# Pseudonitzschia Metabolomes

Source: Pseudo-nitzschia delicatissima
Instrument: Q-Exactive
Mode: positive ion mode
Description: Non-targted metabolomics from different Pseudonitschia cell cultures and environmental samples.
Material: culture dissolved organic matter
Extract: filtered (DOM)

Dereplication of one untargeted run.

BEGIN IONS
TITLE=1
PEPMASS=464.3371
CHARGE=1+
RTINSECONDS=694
464.335 63 precursor
447.350 3
352.217 9
352.180 5
306.206 16 C18H28NO3+
278.139 29 C15H20NO4+
260.127 2
250.144 100 C14H20NO3+
232.134 36 C14H18NO2+
219.102 3
209.118 6 C12H17O3+
208.133 7 C12H18NO2+
191.107 52 C12H15O2+
190.123 29 C12H16NO+
181.122 2
173.096 7 C12H13O+
163.112 12 C11H15O+
157.050 3
149.096 30 C10H13O+
145.102 2
131.086 3
121.101 3
END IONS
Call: Composition C27H46NO5+; not identified further.

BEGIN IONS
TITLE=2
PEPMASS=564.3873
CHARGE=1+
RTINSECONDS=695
564.388 100 precursor
504.366 51 C28H51NNaO5+ (C2H4O2 lost)
482.384 24 C28H52NO5+ (C2H3NaO2 lost)
452.263 4 C22H39NNaO7+
392.241 20 C20H35NNaO5+
370.259 20 C20H36NO5+
352.249 1
350.195 1
348.251 2
322.199 2
280.116 4 C12H19NNaO5+
262.104 1
258.134 28 C12H20NO5+
240.123 12 C12H18NO4+
218.115 3 C11H17NNaO2+
212.129 4 C11H18NO3+
194.118 1
174.076 2
166.123 2
156.066 7 C7H10NO3+
128.071 3 C6H10NO2+
110.060 2 C6H8NO+
END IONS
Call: Ion C30H55NNaO7+, likely [M+Na]+ of C30H55NO7; structure open.

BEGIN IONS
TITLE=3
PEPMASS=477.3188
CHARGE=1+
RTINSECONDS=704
477.317 100 precursor
417.297 1 C24H42NaO4+ (C2H4O2 lost)
365.194 11 C18H30NaO6+
305.172 1 C16H26NaO4+
253.068 1 C10H14NaO6+
193.047 1 C8H10NaO4+
171.065 4 C8H11O4+
153.055 12 C8H9O3+
125.060 1 C7H9O2+
END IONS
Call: Ion C26H46NaO6+, likely [M+Na]+ of C26H46O6; structure open.

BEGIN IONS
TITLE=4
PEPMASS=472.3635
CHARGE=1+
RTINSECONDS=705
447.347 3
283.190 2
171.065 100 C8H11O4+
153.055 40 C8H9O3+
135.044 7 C8H7O2+
125.060 20 C7H9O2+
107.049 3
81.070 2
79.055 3
END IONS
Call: Ion C26H50NO6+, likely [M+NH4]+ of C26H46O6; structure open.

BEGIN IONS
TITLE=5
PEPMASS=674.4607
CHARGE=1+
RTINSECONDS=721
674.461 100 precursor
477.319 14 C26H46NaO6+
421.256 24 C22H38NaO6+
417.299 4
391.282 5 C22H40NaO4+
361.235 8 C20H34NaO4+
335.219 34 C18H32NaO4+
313.164 9
312.144 22 C15H22NO6+
294.133 40 C15H20NO5+
266.139 3 C14H20NO4+
257.102 15 C12H17O6+
248.128 4 C14H18NO3+
239.092 34 C12H15O5+
230.118 6 C14H16NO2+
221.081 7 C12H13O4+
220.134 4 C13H18NO2+
211.096 4 C11H15O4+
202.123 3 C13H16NO+
193.086 8 C11H13O3+
171.065 9 C8H11O4+
164.107 3 C10H14NO+
END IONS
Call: Composition C37H65NNaO8+; not identified further. Another ion of the same compound would help confirm this.
